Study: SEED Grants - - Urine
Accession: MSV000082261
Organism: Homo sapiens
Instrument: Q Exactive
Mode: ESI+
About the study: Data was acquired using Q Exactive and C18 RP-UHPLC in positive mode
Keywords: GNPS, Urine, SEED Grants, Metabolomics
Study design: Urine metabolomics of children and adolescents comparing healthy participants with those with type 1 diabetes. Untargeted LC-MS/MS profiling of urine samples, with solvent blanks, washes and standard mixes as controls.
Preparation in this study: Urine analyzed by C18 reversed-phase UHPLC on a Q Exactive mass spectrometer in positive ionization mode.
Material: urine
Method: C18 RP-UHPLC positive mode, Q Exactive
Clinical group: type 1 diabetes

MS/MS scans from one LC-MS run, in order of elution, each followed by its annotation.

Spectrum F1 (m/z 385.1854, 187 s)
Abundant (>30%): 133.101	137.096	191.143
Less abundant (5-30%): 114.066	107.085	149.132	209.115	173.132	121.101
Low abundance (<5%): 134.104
C19H29O8+; most likely C19H28O8 as [M+H]+. No structure assigned. Class: Fatty Acyls.
Structure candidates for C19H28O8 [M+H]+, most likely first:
CC1=CC(=O)CC(C)(C)C1C=CC(C)OC1OC(C(=O)O)C(O)C(O)C1O (in silico) (0.13)
something else (0.87)
Peak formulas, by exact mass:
107.085: C8H11+
121.101: C9H13+
133.101: C10H13+
137.096: C9H13O+
149.132: C11H17+
173.132: C13H17+
191.143: C13H19O+

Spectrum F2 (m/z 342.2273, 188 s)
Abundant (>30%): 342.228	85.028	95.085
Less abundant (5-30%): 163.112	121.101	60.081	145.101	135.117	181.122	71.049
Level 3: CAR 11:2;O | C18H31NO5 | [M+H]+.
Peak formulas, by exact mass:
60.081: C3H10N+
71.049: C4H7O+
85.028: C4H5O2+
95.085: C7H11+
121.101: C9H13+
135.117: C10H15+
145.101: C11H13+
163.112: C11H15O+
181.122: C11H17O2+
342.228: C18H32NO5+ (precursor)

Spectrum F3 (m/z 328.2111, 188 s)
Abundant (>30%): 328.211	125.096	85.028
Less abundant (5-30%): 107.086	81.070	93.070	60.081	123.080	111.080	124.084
acylcarnitine; CAR 10:2;O; C17H29NO5; [M+H]+.
Peak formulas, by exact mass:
60.081: C3H10N+
81.070: C6H9+
85.028: C4H5O2+
93.070: C7H9+
107.086: C8H11+
111.080: C7H11O+
123.080: C8H11O+
125.096: C8H13O+
328.211: C17H30NO5+ (precursor)

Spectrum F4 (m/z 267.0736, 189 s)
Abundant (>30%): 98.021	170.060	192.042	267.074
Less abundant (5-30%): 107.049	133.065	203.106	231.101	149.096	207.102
C13H12N2NaO3+; most likely C13H12N2O3 as [M+Na]+. No structure assigned.
Structure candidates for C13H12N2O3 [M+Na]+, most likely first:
Indolyl-3-acryloylglycine, O=C(O)CNC(=O)C=Cc1c[nH]c2ccccc12 (0.18)
2-[3-(1H-indol-2-yl)prop-2-enoylamino]acetic acid, O=C(O)CNC(=O)C=Cc1cc2ccccc2[nH]1 (0.18)
something else (0.64)
Peak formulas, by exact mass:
98.021: C2H5NNaO2+
107.049: C7H7O+
133.065: C9H9O+
170.060: C11H8NO+ (C2H4NNaO2 lost)
192.042: C11H7NNaO+ (C2H5NO2 lost)
267.074: C13H12N2NaO3+ (precursor)

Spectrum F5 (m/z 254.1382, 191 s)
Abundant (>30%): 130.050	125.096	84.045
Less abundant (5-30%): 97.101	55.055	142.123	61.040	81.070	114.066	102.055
The ion is C13H20NO4+. Class: Carboxylic acids and derivatives.
Peak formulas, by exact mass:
55.055: C4H7+
81.070: C6H9+
84.045: C4H6NO+
97.101: C7H13+
102.055: C4H8NO2+
125.096: C8H13O+
130.050: C5H8NO3+
142.123: C8H16NO+

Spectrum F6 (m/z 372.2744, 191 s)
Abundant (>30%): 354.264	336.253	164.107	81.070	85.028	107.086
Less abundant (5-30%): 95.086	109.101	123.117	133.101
acylcarnitine; CAR 13:1;O; C20H37NO5; [M+H]+.
Peak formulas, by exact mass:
81.070: C6H9+
85.028: C4H5O2+
95.086: C7H11+
107.086: C8H11+
109.101: C8H13+
123.117: C9H15+
133.101: C10H13+
164.107: C10H14NO+
336.253: C20H34NO3+ (2 H2O lost)
354.264: C20H36NO4+ (H2O lost)

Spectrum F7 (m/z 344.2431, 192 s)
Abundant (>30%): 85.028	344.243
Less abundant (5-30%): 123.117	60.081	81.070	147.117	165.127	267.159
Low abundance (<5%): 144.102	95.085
Level 3: CAR 11:1;O | C18H33NO5 | [M+H]+.
Peak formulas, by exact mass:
60.081: C3H10N+
81.070: C6H9+
85.028: C4H5O2+
123.117: C9H15+
147.117: C11H15+
165.127: C11H17O+
267.159: C15H23O4+ (C3H11NO lost)
344.243: C18H34NO5+ (precursor)

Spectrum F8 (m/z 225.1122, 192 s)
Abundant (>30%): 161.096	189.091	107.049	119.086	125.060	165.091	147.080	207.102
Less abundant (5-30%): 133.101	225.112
The ion is C12H17O4+.
Peak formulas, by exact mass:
107.049: C7H7O+
119.086: C9H11+
125.060: C7H9O2+
133.101: C10H13+ (C2H4O4 lost)
147.080: C10H11O+ (C2H6O3 lost)
161.096: C11H13O+ (CH2O2 + H2O lost)
165.091: C10H13O2+ (C2H4O2 lost)
189.091: C12H13O2+ (2 H2O lost)
207.102: C12H15O3+ (H2O lost)
225.112: C12H17O4+ (precursor)

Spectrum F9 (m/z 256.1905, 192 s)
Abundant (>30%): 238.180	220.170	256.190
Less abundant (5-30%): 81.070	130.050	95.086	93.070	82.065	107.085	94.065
The ion is C14H26NO3+.
Peak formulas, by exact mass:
81.070: C6H9+
82.065: C5H8N+
93.070: C7H9+
94.065: C6H8N+
95.086: C7H11+
107.085: C8H11+
130.050: C5H8NO3+
220.170: C14H22NO+ (2 H2O lost)
238.180: C14H24NO2+ (H2O lost)
256.190: C14H26NO3+ (precursor)

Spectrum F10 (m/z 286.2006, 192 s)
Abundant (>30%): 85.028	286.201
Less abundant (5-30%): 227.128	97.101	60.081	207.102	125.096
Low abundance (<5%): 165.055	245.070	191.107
[M+H]+ of CAR 8:1, C15H27NO4 (rule-based lipid annotation). Double-bond position and branching are not determined.
Peak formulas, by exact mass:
60.081: C3H10N+
85.028: C4H5O2+
97.101: C7H13+
125.096: C8H13O+
227.128: C12H19O4+ (C3H9N lost)
286.201: C15H28NO4+ (precursor)

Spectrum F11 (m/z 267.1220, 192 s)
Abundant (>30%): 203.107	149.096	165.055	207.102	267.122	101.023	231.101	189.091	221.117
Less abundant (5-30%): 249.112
Ion formula probably C14H19O5+.
Peak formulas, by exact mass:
101.023: C4H5O3+
149.096: C10H13O+
165.055: C9H9O3+
189.091: C12H13O2+ (C2H6O3 lost)
203.107: C13H15O2+ (CH2O2 + H2O lost)
207.102: C12H15O3+ (C2H4O2 lost)
221.117: C13H17O3+ (CH2O2 lost)
231.101: C14H15O3+ (2 H2O lost)
249.112: C14H17O4+ (H2O lost)
267.122: C14H19O5+ (precursor)

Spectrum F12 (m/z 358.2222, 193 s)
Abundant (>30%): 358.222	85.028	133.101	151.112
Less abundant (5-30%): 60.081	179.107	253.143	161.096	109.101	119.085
acylcarnitine; CAR 11:2;O2; C18H31NO6; [M+H]+.
Peak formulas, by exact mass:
60.081: C3H10N+
85.028: C4H5O2+
109.101: C8H13+
119.085: C9H11+
133.101: C10H13+
151.112: C10H15O+
161.096: C11H13O+
179.107: C11H15O2+
253.143: C14H21O4+
358.222: C18H32NO6+ (precursor)

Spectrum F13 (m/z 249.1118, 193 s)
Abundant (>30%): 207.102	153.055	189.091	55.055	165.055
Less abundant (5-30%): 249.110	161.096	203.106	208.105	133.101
The ion is C14H17O4+.
Peak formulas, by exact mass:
55.055: C4H7+
133.101: C10H13+
153.055: C8H9O3+ (C6H8O lost)
161.096: C11H13O+ (C3H4O3 lost)
165.055: C9H9O3+ (C5H8O lost)
189.091: C12H13O2+ (C2H4O2 lost)
203.106: C13H15O2+ (CH2O2 lost)
207.102: C12H15O3+ (C2H2O lost)
249.110: C14H17O4+ (precursor)

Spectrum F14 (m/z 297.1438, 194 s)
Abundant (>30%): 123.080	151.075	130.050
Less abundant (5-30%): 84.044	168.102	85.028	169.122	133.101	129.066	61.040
The ion is C14H21N2O5+. Class: Carboxylic acids and derivatives.
Peak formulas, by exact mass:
84.044: C4H6NO+
85.028: C4H5O2+
123.080: C8H11O+
129.066: C5H9N2O2+
130.050: C5H8NO3+
133.101: C10H13+
151.075: C9H11O2+
168.102: C9H14NO2+
169.122: C10H17O2+

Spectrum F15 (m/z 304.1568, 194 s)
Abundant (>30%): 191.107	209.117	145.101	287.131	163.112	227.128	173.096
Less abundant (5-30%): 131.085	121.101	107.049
Level 4: C14H26NO4S+.
Peak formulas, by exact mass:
107.049: C7H7O+
121.101: C9H13+
131.085: C10H11+
145.101: C11H13+
163.112: C11H15O+
173.096: C12H13O+
191.107: C12H15O2+
209.117: C12H17O3+ (C2H9NOS lost)
227.128: C12H19O4+ (C2H7NS lost)
287.131: C14H23O4S+ (NH3 lost)

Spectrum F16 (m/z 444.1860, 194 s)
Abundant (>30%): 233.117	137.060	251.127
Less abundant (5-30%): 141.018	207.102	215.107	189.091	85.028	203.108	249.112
C20H30NO10+; most likely C20H26O10 as [M+NH4]+. No structure assigned. Class: Organooxygen compounds.
Structure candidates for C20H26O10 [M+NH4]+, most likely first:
delta-CEHC glucuronide, Cc1cc(OC2OC(C(=O)O)C(O)C(O)C2O)cc2c1OC(C)(CCC(=O)O)CC2 (0.14)
something else (0.86)
Peak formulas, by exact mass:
85.028: C4H5O2+
137.060: C8H9O2+
141.018: C6H5O4+
189.091: C12H13O2+
207.102: C12H15O3+
215.107: C14H15O2+
233.117: C14H17O3+
249.112: C14H17O4+
251.127: C14H19O4+

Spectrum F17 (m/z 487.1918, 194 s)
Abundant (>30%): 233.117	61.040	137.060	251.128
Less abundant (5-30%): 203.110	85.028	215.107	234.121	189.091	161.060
Unknown.

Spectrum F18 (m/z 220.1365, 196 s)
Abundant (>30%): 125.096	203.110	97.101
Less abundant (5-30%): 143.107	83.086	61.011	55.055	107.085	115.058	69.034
The ion is C10H22NO2S+. Class: Lactones.
Peak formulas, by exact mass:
55.055: C4H7+
61.011: C2H5S+
69.034: C4H5O+
83.086: C6H11+
97.101: C7H13+
107.085: C8H11+
115.058: C6H11S+
125.096: C8H13O+ (C2H9NOS lost)
143.107: C8H15O2+ (C2H7NS lost)
203.110: C10H19O2S+ (NH3 lost)

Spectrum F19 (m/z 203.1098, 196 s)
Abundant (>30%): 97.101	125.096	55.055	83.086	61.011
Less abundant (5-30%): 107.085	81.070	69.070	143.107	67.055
The ion is C10H19O2S+.
Peak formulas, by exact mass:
55.055: C4H7+
61.011: C2H5S+
67.055: C5H7+
69.070: C5H9+
81.070: C6H9+
83.086: C6H11+
97.101: C7H13+
107.085: C8H11+ (C2H8O2S lost)
125.096: C8H13O+ (C2H6OS lost)
143.107: C8H15O2+ (C2H4S lost)

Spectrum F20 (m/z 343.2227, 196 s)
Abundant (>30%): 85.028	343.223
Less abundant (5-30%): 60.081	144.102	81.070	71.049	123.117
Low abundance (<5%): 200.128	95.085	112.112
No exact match. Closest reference: CAR 8:1 ([M+H]+ 286.2013), shifted by +57.0215 (+C2H3NO). Formula C17H30N2O5, [M+H]+. The scaffold is a hypothesis.
Peak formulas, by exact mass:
60.081: C3H10N+
85.028: C4H5O2+
144.102: C7H14NO2+
200.128: C10H18NO3+
343.223: C17H31N2O5+ (precursor)

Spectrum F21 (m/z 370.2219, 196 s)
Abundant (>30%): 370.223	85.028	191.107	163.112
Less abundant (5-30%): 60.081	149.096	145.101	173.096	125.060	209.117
Fragments are those of a acylcarnitine. Mass fits CAR 12:3;O2, C19H31NO6, as [M+H]+.
Peak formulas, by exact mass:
60.081: C3H10N+
85.028: C4H5O2+
125.060: C7H9O2+
145.101: C11H13+
149.096: C10H13O+
163.112: C11H15O+
173.096: C12H13O+
191.107: C12H15O2+
209.117: C12H17O3+
370.223: C19H32NO6+ (precursor)

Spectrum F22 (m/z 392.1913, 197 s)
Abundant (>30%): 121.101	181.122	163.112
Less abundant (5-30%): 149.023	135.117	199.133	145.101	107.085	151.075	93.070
C17H30NO9+; most likely C17H26O9 as [M+NH4]+. No structure assigned.
Peak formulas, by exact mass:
93.070: C7H9+
107.085: C8H11+
121.101: C9H13+
135.117: C10H15+
145.101: C11H13+
149.023: C8H5O3+
151.075: C9H11O2+
163.112: C11H15O+
181.122: C11H17O2+
199.133: C11H19O3+

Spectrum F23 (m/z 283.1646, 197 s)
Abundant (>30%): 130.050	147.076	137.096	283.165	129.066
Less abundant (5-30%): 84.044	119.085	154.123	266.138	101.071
The ion is C14H23N2O4+. Class: Carboxylic acids and derivatives.
Peak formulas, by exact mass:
84.044: C4H6NO+
101.071: C4H9N2O+
119.085: C9H11+
129.066: C5H9N2O2+
130.050: C5H8NO3+
137.096: C9H13O+
147.076: C5H11N2O3+
154.123: C9H16NO+
266.138: C14H20NO4+ (NH3 lost)
283.165: C14H23N2O4+ (precursor)

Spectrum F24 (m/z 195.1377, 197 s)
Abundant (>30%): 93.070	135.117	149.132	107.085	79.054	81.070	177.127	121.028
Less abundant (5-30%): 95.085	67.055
The ion is C12H19O2+.
Peak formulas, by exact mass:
67.055: C5H7+
79.054: C6H7+
81.070: C6H9+
93.070: C7H9+
95.085: C7H11+
107.085: C8H11+ (C4H8O2 lost)
135.117: C10H15+ (C2H4O2 lost)
149.132: C11H17+ (CH2O2 lost)
177.127: C12H17O+ (H2O lost)

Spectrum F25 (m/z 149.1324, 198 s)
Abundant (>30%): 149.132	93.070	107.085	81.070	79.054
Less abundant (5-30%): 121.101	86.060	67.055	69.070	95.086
The ion is C11H17+.
Peak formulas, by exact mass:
67.055: C5H7+ (C6H10 lost)
69.070: C5H9+ (C6H8 lost)
79.054: C6H7+ (C5H10 lost)
81.070: C6H9+ (C5H8 lost)
93.070: C7H9+ (C4H8 lost)
95.086: C7H11+ (C4H6 lost)
107.085: C8H11+ (C3H6 lost)
121.101: C9H13+ (C2H4 lost)
149.132: C11H17+ (precursor)

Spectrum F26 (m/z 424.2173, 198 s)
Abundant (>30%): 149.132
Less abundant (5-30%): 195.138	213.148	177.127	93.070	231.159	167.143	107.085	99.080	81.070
C18H34NO10+; most likely C18H30O10 as [M+NH4]+. No structure assigned.
Peak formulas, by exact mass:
81.070: C6H9+
93.070: C7H9+
99.080: C6H11O+
107.085: C8H11+
149.132: C11H17+
167.143: C11H19O+
177.127: C12H17O+
195.138: C12H19O2+
213.148: C12H21O3+
231.159: C12H23O4+

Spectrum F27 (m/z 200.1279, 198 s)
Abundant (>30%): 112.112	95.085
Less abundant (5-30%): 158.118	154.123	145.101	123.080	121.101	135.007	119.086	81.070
C10H18NO3+; most likely C10H17NO3 as [M+H]+. No structure assigned. Class: Carboxylic acids and derivatives.
Peak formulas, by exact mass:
81.070: C6H9+
95.085: C7H11+
112.112: C7H14N+ (C3H4O3 lost)
119.086: C9H11+ (CH7NO3 lost)
121.101: C9H13+ (CH5NO3 lost)
123.080: C8H11O+ (C2H7NO2 lost)
154.123: C9H16NO+ (CH2O2 lost)
158.118: C8H16NO2+ (C2H2O lost)

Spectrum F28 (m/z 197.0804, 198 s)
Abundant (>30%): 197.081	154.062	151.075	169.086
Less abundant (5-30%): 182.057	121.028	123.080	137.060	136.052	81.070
The ion is C10H13O4+.
Peak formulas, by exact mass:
81.070: C6H9+
121.028: C7H5O2+ (C3H8O2 lost)
123.080: C8H11O+ (C2H2O3 lost)
136.052: C8H8O2+•
137.060: C8H9O2+ (C2H4O2 lost)
151.075: C9H11O2+ (CH2O2 lost)
154.062: C8H10O3+•
169.086: C9H13O3+ (CO lost)
182.057: C9H10O4+•
197.081: C10H13O4+ (precursor)

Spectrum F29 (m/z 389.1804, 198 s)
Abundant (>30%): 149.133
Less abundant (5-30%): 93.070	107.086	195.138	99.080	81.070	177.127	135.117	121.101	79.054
The ion is C18H29O9+.
Peak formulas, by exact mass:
79.054: C6H7+
81.070: C6H9+
93.070: C7H9+
99.080: C6H11O+
107.086: C8H11+
121.101: C9H13+
135.117: C10H15+
149.133: C11H17+
177.127: C12H17O+
195.138: C12H19O2+

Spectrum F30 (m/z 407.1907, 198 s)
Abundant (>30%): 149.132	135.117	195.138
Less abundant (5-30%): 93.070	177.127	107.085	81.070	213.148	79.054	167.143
The ion is C18H31O10+.
Peak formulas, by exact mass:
79.054: C6H7+
81.070: C6H9+
93.070: C7H9+
107.085: C8H11+
135.117: C10H15+
149.132: C11H17+
167.143: C11H19O+
177.127: C12H17O+
195.138: C12H19O2+
213.148: C12H21O3+

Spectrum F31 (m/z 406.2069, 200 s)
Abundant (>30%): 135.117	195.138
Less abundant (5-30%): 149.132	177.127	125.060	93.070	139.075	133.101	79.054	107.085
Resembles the [M+NH4]+ spectrum of 2-[2-[(Z)-pent-2-enyl]-3-[3,4,5-trihydroxy-6-(hydroxymethyl)oxan-2-yl]oxycyclopentyl]acetic acid (CCC=CCC1C(CC(=O)O)CCC1OC1OC(CO)C(O)C(O)C1O, m/z 392.2279); the precursor differs by +O -H2. Likely C18H28O9, observed as [M+NH4]+. Suggests CH2 oxidized to a carbonyl. The scaffold is a hypothesis.
Peak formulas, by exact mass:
79.054: C6H7+
93.070: C7H9+
107.085: C8H11+
125.060: C7H9O2+
133.101: C10H13+
135.117: C10H15+
139.075: C8H11O2+
149.132: C11H17+
177.127: C12H17O+
195.138: C12H19O2+

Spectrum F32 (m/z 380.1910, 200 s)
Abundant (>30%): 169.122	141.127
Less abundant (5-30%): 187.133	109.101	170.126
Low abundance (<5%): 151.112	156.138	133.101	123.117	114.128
C16H30NO9+; most likely C16H26O9 as [M+NH4]+. No structure assigned.
Peak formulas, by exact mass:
109.101: C8H13+
141.127: C9H17O+
151.112: C10H15O+
169.122: C10H17O2+
187.133: C10H19O3+

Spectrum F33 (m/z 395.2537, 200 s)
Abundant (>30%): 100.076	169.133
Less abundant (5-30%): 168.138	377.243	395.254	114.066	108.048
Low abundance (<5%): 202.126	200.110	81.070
Ion formula probably C21H35N2O5+.
Peak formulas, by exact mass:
100.076: C5H10NO+
168.138: C10H18NO+
169.133: C9H17N2O+
377.243: C21H33N2O4+ (H2O lost)
395.254: C21H35N2O5+ (precursor)

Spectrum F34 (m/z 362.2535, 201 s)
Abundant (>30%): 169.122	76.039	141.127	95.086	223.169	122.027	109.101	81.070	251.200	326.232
C18H36NO6+; most likely C18H35NO6 as [M+H]+. No structure assigned. Class: Carboxylic acids and derivatives.
Structure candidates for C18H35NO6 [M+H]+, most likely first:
O=C(O)CNC(=O)CCCCCCCC(O)C(O)CCCCCCO (in silico) (0.16)
something else (0.84)
Peak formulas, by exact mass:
76.039: C2H6NO2+
81.070: C6H9+
95.086: C7H11+
109.101: C8H13+
141.127: C9H17O+
169.122: C10H17O2+
251.200: C16H27O2+
326.232: C18H32NO4+ (2 H2O lost)

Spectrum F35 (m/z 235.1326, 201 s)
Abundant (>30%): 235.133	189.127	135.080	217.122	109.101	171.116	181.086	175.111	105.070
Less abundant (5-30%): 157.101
The ion is C14H19O3+.
Peak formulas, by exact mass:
105.070: C8H9+
109.101: C8H13+
135.080: C9H11O+
157.101: C12H13+ (C2H6O3 lost)
171.116: C13H15+ (CH2O2 + H2O lost)
175.111: C12H15O+ (C2H4O2 lost)
181.086: C10H13O3+ (C4H6 lost)
189.127: C13H17O+ (CH2O2 lost)
217.122: C14H17O2+ (H2O lost)
235.133: C14H19O3+ (precursor)

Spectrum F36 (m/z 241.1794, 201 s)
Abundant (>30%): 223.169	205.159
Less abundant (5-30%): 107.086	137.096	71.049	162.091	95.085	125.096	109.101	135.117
The ion is C14H25O3+.
Peak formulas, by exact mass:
71.049: C4H7O+
95.085: C7H11+
107.086: C8H11+
109.101: C8H13+
125.096: C8H13O+
135.117: C10H15+
137.096: C9H13O+
205.159: C14H21O+ (2 H2O lost)
223.169: C14H23O2+ (H2O lost)

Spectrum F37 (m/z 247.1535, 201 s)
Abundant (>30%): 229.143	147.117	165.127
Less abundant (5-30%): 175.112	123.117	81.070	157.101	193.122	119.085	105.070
C12H23O5+; most likely C12H22O5 as [M+H]+. No structure assigned.
Structure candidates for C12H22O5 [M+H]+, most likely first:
3-hydroxydodecanedioic acid, O=C(O)CCCCCCCCC(O)CC(=O)O (0.43)
6-hydroxydodecanedioic acid, O=C(O)CCCCCC(O)CCCCC(=O)O (0.08)
5-hydroxydodecanedioic acid, O=C(O)CCCCCCC(O)CCCC(=O)O (0.05)
something else (0.44)
Peak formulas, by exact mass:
81.070: C6H9+
105.070: C8H9+
119.085: C9H11+
123.117: C9H15+
147.117: C11H15+
157.101: C12H13+ (H10O5 lost)
165.127: C11H17O+ (CH6O4 lost)
175.112: C12H15O+ (H8O4 lost)
193.122: C12H17O2+ (3 H2O lost)
229.143: C12H21O4+ (H2O lost)

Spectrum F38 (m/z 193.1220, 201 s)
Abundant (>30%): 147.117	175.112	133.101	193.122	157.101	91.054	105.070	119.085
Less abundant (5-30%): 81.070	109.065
The ion is C12H17O2+.
Peak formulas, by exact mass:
81.070: C6H9+
91.054: C7H7+
105.070: C8H9+ (C4H8O2 lost)
109.065: C7H9O+ (C5H8O lost)
119.085: C9H11+ (C3H6O2 lost)
133.101: C10H13+ (C2H4O2 lost)
147.117: C11H15+ (CH2O2 lost)
157.101: C12H13+ (2 H2O lost)
175.112: C12H15O+ (H2O lost)
193.122: C12H17O2+ (precursor)
